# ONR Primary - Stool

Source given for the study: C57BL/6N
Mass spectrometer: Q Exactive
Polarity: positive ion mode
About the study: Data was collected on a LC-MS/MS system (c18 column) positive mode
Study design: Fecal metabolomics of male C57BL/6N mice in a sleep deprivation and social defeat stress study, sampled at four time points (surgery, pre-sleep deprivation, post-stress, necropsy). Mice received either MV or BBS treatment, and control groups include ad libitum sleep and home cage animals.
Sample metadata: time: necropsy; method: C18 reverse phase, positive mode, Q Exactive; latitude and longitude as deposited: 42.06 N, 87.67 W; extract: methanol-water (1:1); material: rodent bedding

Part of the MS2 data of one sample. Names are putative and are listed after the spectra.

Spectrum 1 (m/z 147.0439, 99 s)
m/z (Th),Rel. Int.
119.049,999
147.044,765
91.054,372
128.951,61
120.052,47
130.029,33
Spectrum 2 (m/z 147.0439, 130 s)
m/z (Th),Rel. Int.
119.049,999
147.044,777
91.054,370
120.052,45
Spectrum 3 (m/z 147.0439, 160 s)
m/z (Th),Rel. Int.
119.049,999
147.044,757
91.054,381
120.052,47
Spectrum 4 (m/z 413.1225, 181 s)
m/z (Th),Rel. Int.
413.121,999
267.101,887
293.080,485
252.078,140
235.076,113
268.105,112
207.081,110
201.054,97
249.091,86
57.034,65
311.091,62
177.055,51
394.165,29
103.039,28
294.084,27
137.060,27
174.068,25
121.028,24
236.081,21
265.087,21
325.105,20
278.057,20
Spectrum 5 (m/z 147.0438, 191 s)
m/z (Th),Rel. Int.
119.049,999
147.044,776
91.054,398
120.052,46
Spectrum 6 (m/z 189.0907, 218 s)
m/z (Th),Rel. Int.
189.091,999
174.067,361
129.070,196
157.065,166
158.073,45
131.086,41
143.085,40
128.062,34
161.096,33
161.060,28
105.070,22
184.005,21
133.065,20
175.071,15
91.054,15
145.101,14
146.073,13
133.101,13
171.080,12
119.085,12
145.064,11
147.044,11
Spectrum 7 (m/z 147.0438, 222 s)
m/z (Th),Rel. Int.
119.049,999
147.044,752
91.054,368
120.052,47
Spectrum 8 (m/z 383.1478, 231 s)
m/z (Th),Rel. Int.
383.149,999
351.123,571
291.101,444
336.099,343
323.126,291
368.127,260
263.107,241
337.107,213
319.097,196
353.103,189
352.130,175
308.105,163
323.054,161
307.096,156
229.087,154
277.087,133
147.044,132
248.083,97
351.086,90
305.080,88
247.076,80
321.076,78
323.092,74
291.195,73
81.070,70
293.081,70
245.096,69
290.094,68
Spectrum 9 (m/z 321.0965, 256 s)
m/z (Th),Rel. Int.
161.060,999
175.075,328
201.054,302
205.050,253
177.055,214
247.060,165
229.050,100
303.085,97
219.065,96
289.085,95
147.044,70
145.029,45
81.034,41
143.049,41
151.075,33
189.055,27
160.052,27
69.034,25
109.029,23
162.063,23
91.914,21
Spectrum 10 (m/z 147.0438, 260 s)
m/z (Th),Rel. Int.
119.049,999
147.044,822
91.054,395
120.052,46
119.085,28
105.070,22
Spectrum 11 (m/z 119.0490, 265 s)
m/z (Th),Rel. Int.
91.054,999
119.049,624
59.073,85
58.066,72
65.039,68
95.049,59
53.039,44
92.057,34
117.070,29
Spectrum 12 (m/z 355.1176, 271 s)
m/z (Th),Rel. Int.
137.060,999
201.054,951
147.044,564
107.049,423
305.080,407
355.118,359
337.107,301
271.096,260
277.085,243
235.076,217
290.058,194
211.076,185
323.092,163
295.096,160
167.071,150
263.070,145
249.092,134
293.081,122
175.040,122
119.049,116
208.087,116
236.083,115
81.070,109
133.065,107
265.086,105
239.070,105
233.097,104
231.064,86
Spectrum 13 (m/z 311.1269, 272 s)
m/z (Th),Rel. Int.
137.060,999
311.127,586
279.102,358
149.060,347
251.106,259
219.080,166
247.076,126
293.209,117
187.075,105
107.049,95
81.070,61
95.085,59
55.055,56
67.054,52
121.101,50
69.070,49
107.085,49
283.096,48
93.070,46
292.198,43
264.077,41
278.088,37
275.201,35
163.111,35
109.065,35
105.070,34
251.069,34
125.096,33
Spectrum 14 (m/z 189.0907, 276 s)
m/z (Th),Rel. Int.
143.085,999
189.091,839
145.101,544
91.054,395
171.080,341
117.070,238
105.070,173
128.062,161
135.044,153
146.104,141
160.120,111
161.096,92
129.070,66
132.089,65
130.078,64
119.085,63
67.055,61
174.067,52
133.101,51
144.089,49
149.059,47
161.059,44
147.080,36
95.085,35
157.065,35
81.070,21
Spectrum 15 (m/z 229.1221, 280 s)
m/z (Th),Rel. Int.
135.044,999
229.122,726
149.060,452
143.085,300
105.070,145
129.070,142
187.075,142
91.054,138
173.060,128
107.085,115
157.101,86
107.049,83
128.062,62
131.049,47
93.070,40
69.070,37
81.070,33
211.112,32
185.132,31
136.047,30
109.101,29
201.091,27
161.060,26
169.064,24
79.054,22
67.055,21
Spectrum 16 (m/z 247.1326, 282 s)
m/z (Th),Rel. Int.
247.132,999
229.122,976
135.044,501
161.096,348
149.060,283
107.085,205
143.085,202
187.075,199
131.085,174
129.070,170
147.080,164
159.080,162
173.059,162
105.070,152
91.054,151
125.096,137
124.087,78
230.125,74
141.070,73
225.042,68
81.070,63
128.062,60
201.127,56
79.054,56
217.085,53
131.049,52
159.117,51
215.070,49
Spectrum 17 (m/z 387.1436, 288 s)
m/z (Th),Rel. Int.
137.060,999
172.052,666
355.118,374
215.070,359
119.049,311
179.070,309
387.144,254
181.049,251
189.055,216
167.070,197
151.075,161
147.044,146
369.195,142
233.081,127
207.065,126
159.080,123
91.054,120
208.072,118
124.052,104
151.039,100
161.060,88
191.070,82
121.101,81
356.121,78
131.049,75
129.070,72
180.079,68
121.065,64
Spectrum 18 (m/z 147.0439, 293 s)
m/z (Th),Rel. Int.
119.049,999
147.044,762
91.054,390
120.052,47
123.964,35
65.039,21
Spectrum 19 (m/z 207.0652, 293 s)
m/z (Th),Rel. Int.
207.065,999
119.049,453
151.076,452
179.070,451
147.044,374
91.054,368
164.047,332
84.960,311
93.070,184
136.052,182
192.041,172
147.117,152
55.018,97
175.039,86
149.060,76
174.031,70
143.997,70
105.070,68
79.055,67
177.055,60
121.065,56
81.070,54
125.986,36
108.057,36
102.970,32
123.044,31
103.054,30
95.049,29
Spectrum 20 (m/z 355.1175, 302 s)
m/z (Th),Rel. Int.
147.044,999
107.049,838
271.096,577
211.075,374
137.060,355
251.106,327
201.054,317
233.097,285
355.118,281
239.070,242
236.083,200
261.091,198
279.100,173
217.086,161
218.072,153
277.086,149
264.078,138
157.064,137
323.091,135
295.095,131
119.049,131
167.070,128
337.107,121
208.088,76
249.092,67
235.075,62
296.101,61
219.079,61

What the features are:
1 (147.0439): Ion formula C9H7O2+; adduct and structure open.
Fragment ions: 147.044 = C9H7O2+ (precursor) | 119.049 = C8H7O+ (loss of CO) | 91.054 = C7H7+ (loss of C2O2)
2 (147.0439): Ion formula C9H7O2+; adduct and structure open.
Fragment ions: 147.044 = C9H7O2+ (precursor) | 119.049 = C8H7O+ (loss of CO) | 91.054 = C7H7+ (loss of C2O2)
3 (147.0439): Ion formula C9H7O2+; adduct and structure open. Possibly formed in the source.
Fragment ions: 147.044 = C9H7O2+ (precursor) | 119.049 = C8H7O+ (loss of CO) | 91.054 = C7H7+ (loss of C2O2)
4 (413.1225): Unknown.
5 (147.0438): Ion formula C9H7O2+; adduct and structure open. Possibly formed in the source.
Fragment ions: 147.044 = C9H7O2+ (precursor) | 119.049 = C8H7O+ (loss of CO) | 91.054 = C7H7+ (loss of C2O2)
6 (189.0907): Ion formula C12H13O2+; adduct and structure open.
Fragment ions: 189.091 = C12H13O2+ (precursor) | 174.067 = C11H10O2+• | 161.096 = C11H13O+ (loss of CO) | 161.060 = C10H9O2+ (loss of C2H4) | 158.073 = C11H10O+• | 157.065 = C11H9O+ (loss of CH4O) | 143.085 = C11H11+ (loss of CH2O2) | 133.065 = C9H9O+ (loss of C3H4O) | 131.086 = C10H11+ (loss of C2H2O2) | 129.070 = C10H9+ (loss of C2H4O2) | 105.070 = C8H9+ (loss of C4H4O2) | 91.054 = C7H7+ (loss of C5H6O2)
7 (147.0438): Ion formula C9H7O2+; adduct and structure open. Possibly formed in the source.
Fragment ions: 147.044 = C9H7O2+ (precursor) | 119.049 = C8H7O+ (loss of CO) | 91.054 = C7H7+ (loss of C2O2)
8 (383.1478): C22H23O6+; most likely C22H22O6 as [M+H]+. No structure assigned.
Fragment ions: 383.149 = C22H23O6+ (precursor) | 352.130 = C21H20O5+• | 351.123 = C21H19O5+ (loss of CH4O) | 337.107 = C20H17O5+ (loss of C2H6O) | 336.099 = C20H16O5+• | 323.126 = C20H19O4+ (loss of C2H4O2) | 323.092 = C19H15O5+ (loss of C3H8O) | 321.076 = C19H13O5+ (loss of C3H10O) | 319.097 = C20H15O4+ (loss of C2H8O2) | 308.105 = C19H16O4+• | 307.096 = C19H15O4+ (loss of C3H8O2) | 305.080 = C19H13O4+ (loss of C3H10O2) | 293.081 = C18H13O4+ (loss of C4H10O2) | 291.101 = C19H15O3+ (loss of C3H8O3) | 290.094 = C19H14O3+• | 263.107 = C18H15O2+ (loss of C4H8O4) | 248.083 = C17H12O2+• | 247.076 = C17H11O2+ (loss of C5H12O4) | 245.096 = C18H13O+ (loss of C4H10O5) | 147.044 = C9H7O2+ | 81.070 = C6H9+
Possible structures for C22H22O6 [M+H]+ (probability): Rickenyl A, COc1ccc(-c2c(O)c(O)c(-c3ccc(OC)cc3)c(OC)c2OC)cc1 0.24 | Rickenyl C, COc1ccc(-c2c(O)c(OC)c(-c3ccc(OC)cc3)c(OC)c2O)cc1 0.05 | COc1cc(-c2cccc(-c3cc(OC)c(O)c(OC)c3)c2)cc(OC)c1O 0.05 | none of these 0.66
9 (321.0965): Ion formula C16H17O7+; adduct and structure open.
Fragment ions: 303.085 = C16H15O6+ (loss of H2O) | 247.060 = C13H11O5+ (loss of C3H6O2) | 229.050 = C13H9O4+ (loss of C3H8O3) | 219.065 = C12H11O4+ (loss of C4H6O3) | 205.050 = C11H9O4+ (loss of C5H8O3) | 201.054 = C12H9O3+ (loss of C4H8O4) | 177.055 = C10H9O3+ (loss of C6H8O4) | 175.075 = C11H11O2+ (loss of C5H6O5) | 161.060 = C10H9O2+ (loss of C6H8O5) | 147.044 = C9H7O2+ (loss of C7H10O5) | 145.029 = C9H5O2+ (loss of C7H12O5) | 143.049 = C10H7O+ (loss of C6H10O6) | 81.034 = C5H5O+
10 (147.0438): Ion formula C9H7O2+; adduct and structure open.
Fragment ions: 147.044 = C9H7O2+ (precursor) | 119.049 = C8H7O+ (loss of CO) | 91.054 = C7H7+ (loss of C2O2)
11 (119.0490): Ion formula C8H7O+; adduct and structure open.
Fragment ions: 119.049 = C8H7O+ (precursor) | 91.054 = C7H7+ (loss of CO) | 65.039 = C5H5+ (loss of C3H2O) | 53.039 = C4H5+ (loss of C4H2O)
12 (355.1176): Ion formula C20H19O6+; adduct and structure open.
Fragment ions: 355.118 = C20H19O6+ (precursor) | 337.107 = C20H17O5+ (loss of H2O) | 323.092 = C19H15O5+ (loss of CH4O) | 305.080 = C19H13O4+ (loss of CH6O2) | 295.096 = C18H15O4+ (loss of C2H4O2) | 293.081 = C18H13O4+ (loss of C2H6O2) | 290.058 = C18H10O4+• | 277.085 = C18H13O3+ (loss of C2H6O3) | 271.096 = C16H15O4+ (loss of C4H4O2) | 265.086 = C17H13O3+ (loss of C3H6O3) | 263.070 = C17H11O3+ (loss of C3H8O3) | 239.070 = C15H11O3+ (loss of C5H8O3) | 236.083 = C16H12O2+• | 233.097 = C17H13O+ (loss of C3H6O5) | 231.064 = C13H11O4+ (loss of C7H8O2) | 211.076 = C14H11O2+ (loss of C6H8O4) | 208.087 = C15H12O+• | 201.054 = C12H9O3+ (loss of C8H10O3) | 175.040 = C10H7O3+ (loss of C10H12O3) | 167.071 = C9H11O3+ (loss of C11H8O3) | 147.044 = C9H7O2+ | 137.060 = C8H9O2+ | 133.065 = C9H9O+ | 119.049 = C8H7O+ | 107.049 = C7H7O+ | 81.070 = C6H9+
13 (311.1269): Ion formula C19H19O4+; adduct and structure open.
Fragment ions: 311.127 = C19H19O4+ (precursor) | 283.096 = C17H15O4+ (loss of C2H4) | 279.102 = C18H15O3+ (loss of CH4O) | 251.106 = C17H15O2+ (loss of C2H4O2) | 247.076 = C17H11O2+ (loss of C2H8O2) | 219.080 = C16H11O+ (loss of C3H8O3) | 187.075 = C12H11O2+ (loss of C7H8O2) | 149.060 = C9H9O2+ (loss of C10H10O2) | 137.060 = C8H9O2+ (loss of C11H10O2) | 121.101 = C9H13+ (loss of C10H6O4) | 107.085 = C8H11+ | 107.049 = C7H7O+ | 95.085 = C7H11+ | 93.070 = C7H9+ | 81.070 = C6H9+ | 69.070 = C5H9+ | 67.054 = C5H7+ | 55.055 = C4H7+
14 (189.0907): Ion formula C12H13O2+; adduct and structure open.
Fragment ions: 189.091 = C12H13O2+ (precursor) | 171.080 = C12H11O+ (loss of H2O) | 161.096 = C11H13O+ (loss of CO) | 161.059 = C10H9O2+ (loss of C2H4) | 149.059 = C9H9O2+ (loss of C3H4) | 145.101 = C11H13+ (loss of CO2) | 143.085 = C11H11+ (loss of CH2O2) | 135.044 = C8H7O2+ (loss of C4H6) | 133.101 = C10H13+ (loss of C2O2) | 129.070 = C10H9+ (loss of C2H4O2) | 128.062 = C10H8+• | 119.085 = C9H11+ (loss of C3H2O2) | 117.070 = C9H9+ (loss of C3H4O2) | 105.070 = C8H9+ (loss of C4H4O2) | 91.054 = C7H7+ (loss of C5H6O2) | 67.055 = C5H7+ (loss of C7H6O2)
15 (229.1221): Ion formula C15H17O2+; adduct and structure open.
Fragment ions: 229.122 = C15H17O2+ (precursor) | 187.075 = C12H11O2+ (loss of C3H6) | 173.060 = C11H9O2+ (loss of C4H8) | 157.101 = C12H13+ (loss of C3H4O2) | 149.060 = C9H9O2+ (loss of C6H8) | 143.085 = C11H11+ (loss of C4H6O2) | 135.044 = C8H7O2+ (loss of C7H10) | 131.049 = C9H7O+ (loss of C6H10O) | 129.070 = C10H9+ (loss of C5H8O2) | 107.085 = C8H11+ (loss of C7H6O2) | 107.049 = C7H7O+ (loss of C8H10O) | 105.070 = C8H9+ (loss of C7H8O2) | 93.070 = C7H9+ (loss of C8H8O2) | 91.054 = C7H7+ (loss of C8H10O2)
16 (247.1326): C15H19O3+; most likely C15H18O3 as [M+H]+. No structure assigned.
Fragment ions: 247.132 = C15H19O3+ (precursor) | 229.122 = C15H17O2+ (loss of H2O) | 217.085 = C13H13O3+ (loss of C2H6) | 201.127 = C14H17O+ (loss of CH2O2) | 187.075 = C12H11O2+ (loss of C3H8O) | 173.059 = C11H9O2+ (loss of C4H10O) | 161.096 = C11H13O+ (loss of C4H6O2) | 159.117 = C12H15+ (loss of C3H4O3) | 159.080 = C11H11O+ (loss of C4H8O2) | 149.060 = C9H9O2+ (loss of C6H10O) | 147.080 = C10H11O+ (loss of C5H8O2) | 143.085 = C11H11+ (loss of C4H8O3) | 141.070 = C11H9+ (loss of C4H10O3) | 135.044 = C8H7O2+ (loss of C7H12O) | 131.085 = C10H11+ (loss of C5H8O3) | 131.049 = C9H7O+ (loss of C6H12O2) | 129.070 = C10H9+ (loss of C5H10O3) | 125.096 = C8H13O+ (loss of C7H6O2) | 107.085 = C8H11+ (loss of C7H8O3) | 105.070 = C8H9+ (loss of C7H10O3) | 91.054 = C7H7+ (loss of C8H12O3) | 81.070 = C6H9+ (loss of C9H10O3) | 79.054 = C6H7+ (loss of C9H12O3)
17 (387.1436): C21H23O7+; most likely C21H22O7 as [M+H]+. No structure assigned.
Fragment ions: 387.144 = C21H23O7+ (precursor) | 355.118 = C20H19O6+ (loss of CH4O) | 233.081 = C13H13O4+ (loss of C8H10O3) | 215.070 = C13H11O3+ (loss of C8H12O4) | 208.072 = C11H12O4+• | 207.065 = C11H11O4+ (loss of C10H12O3) | 191.070 = C11H11O3+ (loss of C10H12O4) | 189.055 = C11H9O3+ (loss of C10H14O4) | 181.049 = C9H9O4+ | 179.070 = C10H11O3+ | 172.052 = C11H8O2+• | 167.070 = C9H11O3+ | 161.060 = C10H9O2+ | 159.080 = C11H11O+ | 151.075 = C9H11O2+ | 151.039 = C8H7O3+ | 147.044 = C9H7O2+ | 137.060 = C8H9O2+ | 131.049 = C9H7O+ | 129.070 = C10H9+ | 124.052 = C7H8O2+• | 121.101 = C9H13+ | 121.065 = C8H9O+ | 119.049 = C8H7O+ | 91.054 = C7H7+
18 (147.0439): Ion formula C9H7O2+; adduct and structure open. Possibly an in-source product of 19.
Fragment ions: 147.044 = C9H7O2+ (precursor) | 119.049 = C8H7O+ (loss of CO) | 91.054 = C7H7+ (loss of C2O2)
19 (207.0652): Ion formula C11H11O4+; adduct and structure open.
Fragment ions: 207.065 = C11H11O4+ (precursor) | 192.041 = C10H8O4+• | 179.070 = C10H11O3+ (loss of CO) | 177.055 = C10H9O3+ (loss of CH2O) | 175.039 = C10H7O3+ (loss of CH4O) | 174.031 = C10H6O3+• | 164.047 = C9H8O3+• | 151.076 = C9H11O2+ (loss of C2O2) | 149.060 = C9H9O2+ (loss of C2H2O2) | 147.044 = C9H7O2+ (loss of C2H4O2) | 136.052 = C8H8O2+• | 123.044 = C7H7O2+ (loss of C4H4O2) | 121.065 = C8H9O+ (loss of C3H2O3) | 119.049 = C8H7O+ (loss of C3H4O3) | 105.070 = C8H9+ (loss of C3H2O4) | 103.054 = C8H7+ (loss of C3H4O4) | 95.049 = C6H7O+ (loss of C5H4O3) | 93.070 = C7H9+ (loss of C4H2O4) | 91.054 = C7H7+ (loss of C4H4O4) | 79.055 = C6H7+ (loss of C5H4O4) | 55.018 = C3H3O+ (loss of C8H8O3)
20 (355.1175): Ion formula C20H19O6+; adduct and structure open.
Fragment ions: 355.118 = C20H19O6+ (precursor) | 337.107 = C20H17O5+ (loss of H2O) | 323.091 = C19H15O5+ (loss of CH4O) | 279.100 = C18H15O3+ (loss of C2H4O3) | 277.086 = C18H13O3+ (loss of C2H6O3) | 271.096 = C16H15O4+ (loss of C4H4O2) | 264.078 = C17H12O3+• | 261.091 = C18H13O2+ (loss of C2H6O4) | 251.106 = C17H15O2+ (loss of C3H4O4) | 239.070 = C15H11O3+ (loss of C5H8O3) | 236.083 = C16H12O2+• | 235.075 = C16H11O2+ (loss of C4H8O4) | 233.097 = C17H13O+ (loss of C3H6O5) | 218.072 = C16H10O+• | 217.086 = C13H13O3+ (loss of C7H6O3) | 211.075 = C14H11O2+ (loss of C6H8O4) | 201.054 = C12H9O3+ (loss of C8H10O3) | 167.070 = C9H11O3+ (loss of C11H8O3) | 157.064 = C11H9O+ (loss of C9H10O5) | 147.044 = C9H7O2+ | 137.060 = C8H9O2+ | 119.049 = C8H7O+ | 107.049 = C7H7O+
